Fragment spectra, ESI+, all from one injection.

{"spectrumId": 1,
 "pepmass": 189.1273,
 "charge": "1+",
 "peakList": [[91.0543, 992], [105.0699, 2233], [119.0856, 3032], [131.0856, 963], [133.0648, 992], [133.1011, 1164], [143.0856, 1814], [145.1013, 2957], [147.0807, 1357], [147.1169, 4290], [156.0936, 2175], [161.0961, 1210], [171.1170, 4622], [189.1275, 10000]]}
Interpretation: Composition C13H17O+; not identified further. Confidence 1.00. Eluted at 7.9 min.
Assigned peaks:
189.1275 C13H17O+ (precursor)
171.1170 C13H15+ loss of H2O
161.0961 C11H13O+ loss of C2H4
156.0936 C12H12+•
147.1169 C11H15+ loss of C2H2O
147.0807 C10H11O+ loss of C3H6
145.1013 C11H13+ loss of C2H4O
143.0856 C11H11+ loss of C2H6O
133.1011 C10H13+ loss of C3H4O
133.0648 C9H9O+ loss of C4H8
131.0856 C10H11+ loss of C3H6O
119.0856 C9H11+ loss of C4H6O
105.0699 C8H9+ loss of C5H8O
91.0543 C7H7+ loss of C6H10O

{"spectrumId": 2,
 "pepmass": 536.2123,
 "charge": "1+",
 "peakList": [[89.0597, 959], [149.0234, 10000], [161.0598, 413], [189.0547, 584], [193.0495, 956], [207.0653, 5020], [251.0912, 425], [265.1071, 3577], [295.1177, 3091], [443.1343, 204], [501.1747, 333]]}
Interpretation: C26H34NO11+; most likely C26H30O11 as [M+NH4]+. No structure assigned. Confidence 0.99. Eluted at 8.0 min.
Assigned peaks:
295.1177 C15H19O6+
265.1071 C14H17O5+
251.0912 C13H15O5+
207.0653 C11H11O4+
193.0495 C10H9O4+
189.0547 C11H9O3+
161.0598 C10H9O2+
149.0234 C8H5O3+
89.0597 C4H9O2+

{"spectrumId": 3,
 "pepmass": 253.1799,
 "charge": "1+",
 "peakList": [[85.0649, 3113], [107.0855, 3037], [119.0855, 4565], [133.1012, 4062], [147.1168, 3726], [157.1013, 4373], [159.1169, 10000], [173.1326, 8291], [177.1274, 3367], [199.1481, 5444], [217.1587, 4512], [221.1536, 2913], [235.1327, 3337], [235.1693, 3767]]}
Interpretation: Composition C15H25O3+; not identified further. Confidence 1.00. Eluted at 8.1 min.
Assigned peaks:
235.1693 C15H23O2+ loss of H2O
221.1536 C14H21O2+ loss of CH4O
217.1587 C15H21O+ loss of 2 H2O
199.1481 C15H19+ loss of 3 H2O
177.1274 C12H17O+ loss of C3H8O2
173.1326 C13H17+ loss of C2H8O3
159.1169 C12H15+ loss of C3H10O3
157.1013 C12H13+ loss of C3H12O3
147.1168 C11H15+
133.1012 C10H13+
119.0855 C9H11+
107.0855 C8H11+
85.0649 C5H9O+

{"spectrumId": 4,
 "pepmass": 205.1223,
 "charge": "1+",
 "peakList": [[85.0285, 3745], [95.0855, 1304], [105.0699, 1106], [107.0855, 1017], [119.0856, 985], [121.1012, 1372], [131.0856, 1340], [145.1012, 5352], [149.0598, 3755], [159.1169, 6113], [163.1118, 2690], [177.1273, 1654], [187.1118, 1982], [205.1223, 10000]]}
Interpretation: Composition C13H17O2+; not identified further. May be an in-source fragment. Confidence 1.00. Eluted at 8.1 min.
Assigned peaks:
205.1223 C13H17O2+ (precursor)
187.1118 C13H15O+ loss of H2O
177.1273 C12H17O+ loss of CO
163.1118 C11H15O+ loss of C2H2O
159.1169 C12H15+ loss of CH2O2
149.0598 C9H9O2+ loss of C4H8
145.1012 C11H13+ loss of C2H4O2
131.0856 C10H11+ loss of C3H6O2
121.1012 C9H13+ loss of C4H4O2
119.0856 C9H11+ loss of C4H6O2
107.0855 C8H11+ loss of C5H6O2
105.0699 C8H9+
95.0855 C7H11+
85.0285 C4H5O2+

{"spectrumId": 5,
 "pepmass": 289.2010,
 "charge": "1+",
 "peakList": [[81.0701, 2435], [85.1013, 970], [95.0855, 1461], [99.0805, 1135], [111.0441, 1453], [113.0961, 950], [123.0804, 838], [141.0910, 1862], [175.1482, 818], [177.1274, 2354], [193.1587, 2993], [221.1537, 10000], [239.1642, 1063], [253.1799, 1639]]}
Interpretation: C15H29O5+; most likely C15H28O5 as [M+H]+. No structure assigned. Confidence 0.99. Eluted at 8.1 min.
Assigned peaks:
253.1799 C15H25O3+ loss of 2 H2O
239.1642 C14H23O3+ loss of CH6O2
221.1537 C14H21O2+ loss of CH8O3
193.1587 C13H21O+ loss of C2H8O4
177.1274 C12H17O+
175.1482 C13H19+
141.0910 C8H13O2+
123.0804 C8H11O+
113.0961 C7H13O+
111.0441 C6H7O2+
99.0805 C6H11O+
95.0855 C7H11+
85.1013 C6H13+
81.0701 C6H9+

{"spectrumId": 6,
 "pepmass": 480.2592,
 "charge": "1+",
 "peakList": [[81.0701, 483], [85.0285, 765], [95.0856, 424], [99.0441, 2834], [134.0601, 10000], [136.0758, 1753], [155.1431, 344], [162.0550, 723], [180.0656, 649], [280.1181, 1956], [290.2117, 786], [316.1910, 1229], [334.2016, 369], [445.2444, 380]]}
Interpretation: C25H38NO8+; most likely C25H37NO8 as [M+H]+. No structure assigned. Confidence 0.94. Eluted at 8.1 min.
Assigned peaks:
316.1910 C19H26NO3+
290.2117 C18H28NO2+
280.1181 C14H18NO5+
180.0656 C9H10NO3+
162.0550 C9H8NO2+
136.0758 C8H10NO+
134.0601 C8H8NO+
99.0441 C5H7O2+
95.0856 C7H11+
85.0285 C4H5O2+
81.0701 C6H9+
Chance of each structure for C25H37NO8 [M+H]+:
0.10 CCCCCCCCCC(=O)NC(=Cc1ccc(OC2OC(C)C(O)C(O)C2O)cc1)C(=O)O (in silico)
0.90 not listed

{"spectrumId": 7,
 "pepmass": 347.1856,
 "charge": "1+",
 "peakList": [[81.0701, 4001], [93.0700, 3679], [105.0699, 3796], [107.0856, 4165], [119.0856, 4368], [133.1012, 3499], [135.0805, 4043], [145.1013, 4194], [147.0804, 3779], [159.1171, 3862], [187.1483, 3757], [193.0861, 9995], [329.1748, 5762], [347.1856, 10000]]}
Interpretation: Composition C20H27O5+; not identified further. Confidence 1.00. Eluted at 8.0 min.
Assigned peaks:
347.1856 C20H27O5+ (precursor)
329.1748 C20H25O4+ loss of H2O
193.0861 C11H13O3+
187.1483 C14H19+
159.1171 C12H15+
147.0804 C10H11O+
145.1013 C11H13+
135.0805 C9H11O+
133.1012 C10H13+
119.0856 C9H11+
107.0856 C8H11+
105.0699 C8H9+
93.0700 C7H9+
81.0701 C6H9+

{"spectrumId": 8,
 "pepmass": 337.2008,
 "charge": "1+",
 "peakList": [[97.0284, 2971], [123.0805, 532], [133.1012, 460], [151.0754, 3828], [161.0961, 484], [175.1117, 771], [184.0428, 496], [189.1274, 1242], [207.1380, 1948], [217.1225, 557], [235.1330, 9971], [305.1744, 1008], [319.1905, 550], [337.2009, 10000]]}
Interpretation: Composition C19H29O5+; not identified further. Confidence 1.00. Eluted at 8.0 min.
Assigned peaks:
337.2009 C19H29O5+ (precursor)
319.1905 C19H27O4+ loss of H2O
305.1744 C18H25O4+ loss of CH4O
235.1330 C14H19O3+
217.1225 C14H17O2+
207.1380 C13H19O2+
189.1274 C13H17O+
175.1117 C12H15O+
161.0961 C11H13O+
151.0754 C9H11O2+
133.1012 C10H13+
123.0805 C8H11O+
97.0284 C5H5O2+

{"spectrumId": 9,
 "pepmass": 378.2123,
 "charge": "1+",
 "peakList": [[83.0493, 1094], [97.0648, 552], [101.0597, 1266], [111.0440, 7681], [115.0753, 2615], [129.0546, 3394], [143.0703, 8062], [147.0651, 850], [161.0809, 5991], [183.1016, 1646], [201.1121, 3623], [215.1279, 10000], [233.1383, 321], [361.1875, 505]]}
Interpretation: C17H32NO8+; most likely C17H28O8 as [M+NH4]+. No structure assigned. Confidence 1.00. Eluted at 8.1 min.
Assigned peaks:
215.1279 C11H19O4+
201.1121 C10H17O4+
183.1016 C10H15O3+
161.0809 C7H13O4+
147.0651 C6H11O4+
143.0703 C7H11O3+
129.0546 C6H9O3+
115.0753 C6H11O2+
111.0440 C6H7O2+
101.0597 C5H9O2+
97.0648 C6H9O+
83.0493 C5H7O+
Chance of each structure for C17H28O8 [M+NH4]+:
0.07 COC(=O)CCCCC(=O)OCCCCOC(=O)CCCCC(=O)O (in silico)
0.04 O=C(O)CCCCCC(=O)OCCCCOC(=O)CCCCC(=O)O (in silico)
0.89 not listed

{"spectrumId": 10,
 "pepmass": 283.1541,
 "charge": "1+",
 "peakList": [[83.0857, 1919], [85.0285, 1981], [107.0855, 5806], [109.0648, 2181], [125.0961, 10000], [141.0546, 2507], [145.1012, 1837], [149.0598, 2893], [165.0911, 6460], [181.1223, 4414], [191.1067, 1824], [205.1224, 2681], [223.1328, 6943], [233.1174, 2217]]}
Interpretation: Composition C15H23O5+; not identified further. Confidence 1.00. Eluted at 8.0 min.
Assigned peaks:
233.1174 C14H17O3+ loss of CH6O2
223.1328 C13H19O3+ loss of C2H4O2
205.1224 C13H17O2+ loss of C2H6O3
191.1067 C12H15O2+ loss of C3H8O3
181.1223 C11H17O2+
165.0911 C10H13O2+
149.0598 C9H9O2+
145.1012 C11H13+
141.0546 C7H9O3+
125.0961 C8H13O+
109.0648 C7H9O+
107.0855 C8H11+
85.0285 C4H5O2+
83.0857 C6H11+

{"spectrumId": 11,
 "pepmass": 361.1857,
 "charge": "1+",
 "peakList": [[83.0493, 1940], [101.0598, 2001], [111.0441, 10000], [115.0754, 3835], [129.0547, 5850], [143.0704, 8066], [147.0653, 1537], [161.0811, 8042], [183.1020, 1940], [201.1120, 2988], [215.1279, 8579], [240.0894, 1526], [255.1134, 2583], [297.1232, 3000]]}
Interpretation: C17H29O8+; most likely C17H28O8 as [M+H]+. No structure assigned. Confidence 0.94. Eluted at 8.1 min.
Assigned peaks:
215.1279 C11H19O4+
201.1120 C10H17O4+
183.1020 C10H15O3+
161.0811 C7H13O4+
147.0653 C6H11O4+
143.0704 C7H11O3+
129.0547 C6H9O3+
115.0754 C6H11O2+
111.0441 C6H7O2+
101.0598 C5H9O2+
83.0493 C5H7O+

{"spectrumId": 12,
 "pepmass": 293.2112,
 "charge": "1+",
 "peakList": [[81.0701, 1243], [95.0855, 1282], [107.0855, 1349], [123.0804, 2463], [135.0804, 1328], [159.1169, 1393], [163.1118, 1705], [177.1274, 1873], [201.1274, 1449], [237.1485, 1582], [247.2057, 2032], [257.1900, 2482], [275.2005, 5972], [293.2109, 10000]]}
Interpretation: Composition C18H29O3+; not identified further. Confidence 1.00. Eluted at 8.1 min.
Assigned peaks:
293.2109 C18H29O3+ (precursor)
275.2005 C18H27O2+ loss of H2O
257.1900 C18H25O+ loss of 2 H2O
247.2057 C17H27O+ loss of CH2O2
237.1485 C14H21O3+ loss of C4H8
177.1274 C12H17O+
163.1118 C11H15O+
159.1169 C12H15+
135.0804 C9H11O+
123.0804 C8H11O+
107.0855 C8H11+
95.0855 C7H11+
81.0701 C6H9+

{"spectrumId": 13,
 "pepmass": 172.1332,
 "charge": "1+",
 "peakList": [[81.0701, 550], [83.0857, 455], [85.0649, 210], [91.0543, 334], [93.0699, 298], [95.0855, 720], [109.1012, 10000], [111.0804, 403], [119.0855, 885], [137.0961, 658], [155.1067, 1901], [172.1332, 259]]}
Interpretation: C9H18NO2+; most likely C9H14O2 as [M+NH4]+. No structure assigned. Confidence 0.83. Eluted at 8.1 min.
Assigned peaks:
172.1332 C9H18NO2+ (precursor)
155.1067 C9H15O2+ loss of NH3
137.0961 C9H13O+ loss of H2O + NH3
119.0855 C9H11+ loss of 2 H2O + NH3
111.0804 C7H11O+ loss of C2H7NO
109.1012 C8H13+ loss of CH5NO2
95.0855 C7H11+ loss of C2H7NO2
83.0857 C6H11+ loss of C3H7NO2
81.0701 C6H9+ loss of C3H9NO2

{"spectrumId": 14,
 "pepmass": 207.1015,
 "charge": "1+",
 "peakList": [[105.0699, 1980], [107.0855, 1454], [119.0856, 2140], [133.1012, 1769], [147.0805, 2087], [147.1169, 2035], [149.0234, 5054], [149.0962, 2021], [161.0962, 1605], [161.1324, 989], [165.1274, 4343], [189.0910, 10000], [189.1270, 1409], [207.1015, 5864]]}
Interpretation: Composition C12H15O3+; not identified further. Confidence 1.00. Eluted at 7.9 min.
Assigned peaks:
207.1015 C12H15O3+ (precursor)
189.0910 C12H13O2+ loss of H2O
161.0962 C11H13O+ loss of CH2O2
149.0962 C10H13O+ loss of C2H2O2
149.0234 C8H5O3+ loss of C4H10
147.0805 C10H11O+ loss of C2H4O2
133.1012 C10H13+ loss of C2H2O3
119.0856 C9H11+ loss of C3H4O3
107.0855 C8H11+
105.0699 C8H9+

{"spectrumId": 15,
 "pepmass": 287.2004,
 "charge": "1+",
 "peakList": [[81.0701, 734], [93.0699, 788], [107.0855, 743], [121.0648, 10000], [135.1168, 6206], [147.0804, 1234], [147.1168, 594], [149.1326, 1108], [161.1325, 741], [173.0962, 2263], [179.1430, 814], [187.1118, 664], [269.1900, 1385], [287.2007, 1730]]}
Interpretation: Composition C19H27O2+; not identified further. Confidence 1.00. Eluted at 8.0 min.
Assigned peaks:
287.2007 C19H27O2+ (precursor)
269.1900 C19H25O+ loss of H2O
187.1118 C13H15O+
179.1430 C12H19O+
173.0962 C12H13O+
161.1325 C12H17+
149.1326 C11H17+
147.1168 C11H15+
147.0804 C10H11O+
135.1168 C10H15+
121.0648 C8H9O+
107.0855 C8H11+
93.0699 C7H9+
81.0701 C6H9+

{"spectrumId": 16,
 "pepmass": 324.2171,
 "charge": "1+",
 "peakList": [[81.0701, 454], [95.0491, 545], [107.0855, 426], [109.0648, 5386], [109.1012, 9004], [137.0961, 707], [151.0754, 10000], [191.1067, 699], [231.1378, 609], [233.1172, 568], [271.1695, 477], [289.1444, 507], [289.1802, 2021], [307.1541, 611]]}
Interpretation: Composition C18H30NO4+; not identified further. Confidence 1.00. Eluted at 8.0 min.
Assigned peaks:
289.1802 C18H25O3+ loss of H2O + NH3
271.1695 C18H23O2+ loss of 2 H2O + NH3
231.1378 C15H19O2+ loss of C3H11NO2
191.1067 C12H15O2+
151.0754 C9H11O2+
137.0961 C9H13O+
109.1012 C8H13+
109.0648 C7H9O+
107.0855 C8H11+
95.0491 C6H7O+
81.0701 C6H9+

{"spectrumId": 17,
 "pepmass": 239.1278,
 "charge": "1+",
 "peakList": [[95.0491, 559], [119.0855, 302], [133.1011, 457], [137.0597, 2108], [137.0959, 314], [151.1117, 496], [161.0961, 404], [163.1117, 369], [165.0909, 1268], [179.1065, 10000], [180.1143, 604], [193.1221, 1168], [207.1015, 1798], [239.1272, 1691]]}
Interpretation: C13H19O4+; most likely C13H18O4 as [M+H]+. No structure assigned. Confidence 0.95. Eluted at 8.1 min.
Assigned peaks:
239.1272 C13H19O4+ (precursor)
207.1015 C12H15O3+ loss of CH4O
193.1221 C12H17O2+ loss of CH2O2
179.1065 C11H15O2+ loss of C2H4O2
165.0909 C10H13O2+ loss of C3H6O2
161.0961 C11H13O+ loss of C2H6O3
151.1117 C10H15O+ loss of C3H4O3
137.0597 C8H9O2+
133.1011 C10H13+
95.0491 C6H7O+

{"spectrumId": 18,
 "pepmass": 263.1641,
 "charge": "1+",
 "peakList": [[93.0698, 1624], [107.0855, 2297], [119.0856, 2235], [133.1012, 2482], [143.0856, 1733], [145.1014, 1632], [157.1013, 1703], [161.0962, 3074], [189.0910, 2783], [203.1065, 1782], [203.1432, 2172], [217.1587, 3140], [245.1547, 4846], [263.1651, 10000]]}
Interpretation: Composition C16H23O3+; not identified further. Confidence 1.00. Eluted at 7.9 min.
Assigned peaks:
263.1651 C16H23O3+ (precursor)
245.1547 C16H21O2+ loss of H2O
217.1587 C15H21O+ loss of CH2O2
203.1432 C14H19O+ loss of C2H4O2
203.1065 C13H15O2+ loss of C3H8O
189.0910 C12H13O2+ loss of C4H10O
161.0962 C11H13O+
157.1013 C12H13+
145.1014 C11H13+
143.0856 C11H11+
133.1012 C10H13+
119.0856 C9H11+
107.0855 C8H11+
93.0698 C7H9+

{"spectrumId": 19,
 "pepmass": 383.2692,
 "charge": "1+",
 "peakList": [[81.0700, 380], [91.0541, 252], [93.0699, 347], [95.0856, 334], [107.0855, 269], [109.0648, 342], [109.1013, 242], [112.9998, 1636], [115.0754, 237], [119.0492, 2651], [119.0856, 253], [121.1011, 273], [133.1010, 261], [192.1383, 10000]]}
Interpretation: Composition C24H35N2O2+; not identified further. Confidence 0.99. Eluted at 8.0 min.
Assigned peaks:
192.1383 C12H18NO+
119.0492 C8H7O+

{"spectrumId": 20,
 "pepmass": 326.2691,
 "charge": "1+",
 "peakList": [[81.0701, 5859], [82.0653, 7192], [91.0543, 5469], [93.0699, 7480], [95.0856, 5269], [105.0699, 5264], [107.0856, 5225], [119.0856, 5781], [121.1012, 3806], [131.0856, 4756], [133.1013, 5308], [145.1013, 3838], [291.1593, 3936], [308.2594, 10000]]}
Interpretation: Composition C19H36NO3+; not identified further. Confidence 0.97. Eluted at 8.1 min.
Assigned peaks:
308.2594 C19H34NO2+ loss of H2O
145.1013 C11H13+
133.1013 C10H13+
131.0856 C10H11+
121.1012 C9H13+
119.0856 C9H11+
107.0856 C8H11+
105.0699 C8H9+
95.0856 C7H11+
93.0699 C7H9+
91.0543 C7H7+
82.0653 C5H8N+
81.0701 C6H9+

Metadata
Source given for the study: environmental samples
Instrument: Q Exactive
Study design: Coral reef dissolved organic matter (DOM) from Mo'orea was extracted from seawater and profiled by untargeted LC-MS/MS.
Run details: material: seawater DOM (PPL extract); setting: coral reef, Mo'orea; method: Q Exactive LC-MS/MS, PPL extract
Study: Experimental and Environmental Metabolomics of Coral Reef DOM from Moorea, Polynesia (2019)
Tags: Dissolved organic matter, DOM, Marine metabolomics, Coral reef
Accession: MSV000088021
